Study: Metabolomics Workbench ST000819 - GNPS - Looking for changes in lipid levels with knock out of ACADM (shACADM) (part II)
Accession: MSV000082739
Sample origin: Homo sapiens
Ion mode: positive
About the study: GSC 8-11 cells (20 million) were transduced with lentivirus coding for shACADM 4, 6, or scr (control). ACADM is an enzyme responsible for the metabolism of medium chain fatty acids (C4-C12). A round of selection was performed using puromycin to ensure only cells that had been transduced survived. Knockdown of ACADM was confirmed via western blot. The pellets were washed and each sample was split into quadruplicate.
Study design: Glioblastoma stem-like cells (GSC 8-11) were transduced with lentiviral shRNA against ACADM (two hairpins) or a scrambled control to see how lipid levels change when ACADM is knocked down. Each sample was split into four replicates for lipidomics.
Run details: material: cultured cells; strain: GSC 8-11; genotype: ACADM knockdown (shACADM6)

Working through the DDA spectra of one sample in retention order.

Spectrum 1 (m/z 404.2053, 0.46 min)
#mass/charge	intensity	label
69.0360	7
83.0508	2
85.0298	3
93.0708	8	C7H9+
105.0705	75	C8H9+
111.0446	4	C6H7O2+
119.0497	4
121.0651	65	C8H9O+
129.0547	11	C6H9O3+
147.0650	15	C6H11O4+
263.0909	3
267.1219	37	C14H19O5+
281.1011	9	C14H17O6+
369.1689	9	C22H25O5+
387.1786	100	C22H27O6+
404.2054	42	C22H30NO6+ precursor
ID: Ion C22H30NO6+, likely [M+NH4]+ of C22H26O6; structure open. Estimated probability 0.99.
Ranked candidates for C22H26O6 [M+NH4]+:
  Cc1ccc(C2OC3COC(c4ccc(C)cc4)OC3C(C(O)CO)O2)cc1, p=47%
  Cc1cccc(C2OC3COC(c4cccc(C)c4)OC3C(C(O)CO)O2)c1, p=6%
  Cc1ccccc1C1OC2COC(c3ccccc3C)OC2C(C(O)CO)O1, p=5%
  Cc1ccc(C2OCC(C3OC(c4ccc(C)cc4)OC3C(O)CO)O2)cc1, p=4%
  other, p=38%

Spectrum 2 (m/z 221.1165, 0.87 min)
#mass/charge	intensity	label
57.0724	4
62.9822	2
71.0503	3
82.9957	2
91.0530	5	C7H7+
105.0723	6
109.0662	4
121.0650	3	C8H9O+
123.0478	3
129.0656	2
131.0903	2
133.1028	3
137.0591	22	C8H9O2+
137.0945	2
138.9428	2
143.0267	2
143.0551	2
146.0692	3
149.0563	3
161.0966	13	C11H13O+
165.0539	52	C9H9O3+
175.1109	4	C12H15O+
179.1075	48	C11H15O2+
193.1217	6	C12H17O2+
193.1586	3
203.0795	2
203.1059	7	C13H15O2+
221.1170	100	C13H17O3+ precursor
ID: Composition C13H17O3+; not identified further. Estimated probability 1.00.

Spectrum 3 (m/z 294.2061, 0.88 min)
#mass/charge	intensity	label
57.0733	4
137.0605	3
161.0956	40	C11H13O+
165.0544	15	C9H9O3+
175.1112	9	C12H15O+
179.1069	12	C11H15O2+
203.1067	34
221.1170	100	C13H17O3+
277.1800	26	C17H25O3+
294.2061	45	C17H28NO3+ precursor
ID: Composition C17H28NO3+; not identified further. Likely class: Benzene and substituted derivatives. Estimated probability 1.00.

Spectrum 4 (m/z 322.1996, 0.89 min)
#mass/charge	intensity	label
69.0367	3
105.0723	3
128.0608	4
129.0700	14	C10H9+
142.0759	3
143.0849	36	C11H11+
155.0856	3
157.0639	3
157.1012	42	C12H13+
171.0797	7	C12H11O+
171.1155	20	C13H15+
181.1029	4
185.1316	19	C14H17+
195.1172	4	C15H15+
199.1104	39
209.0972	3
213.1270	50	C15H17O+
227.1046	46
231.1379	8	C15H19O2+
241.1226	58	C16H17O2+
245.1523	14	C16H21O2+
255.1394	3
259.1328	14	C16H19O3+
262.9791	4
273.1494	37	C17H21O3+
305.1734	100	C18H25O4+
305.2733	3
322.1996	28	C18H28NO4+ precursor
ID: Ion C18H28NO4+, likely [M+NH4]+ of C18H24O4; structure open. Estimated probability 0.85.

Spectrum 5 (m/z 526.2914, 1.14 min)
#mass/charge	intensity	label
327.2035	3
337.2672	3
365.1460	11
385.2729	100	C25H37O3+
425.1652	2
425.2118	2
443.1668	2
466.1891	2
466.2255	3
508.2709	3
509.3952	3
526.2923	93	C27H45NO7P+ precursor
ID: LPE 22:6, C27H44NO7P, [M+H]+; lysophosphatidylethanolamine by its class-specific fragments. Double-bond position and branching are not determined.
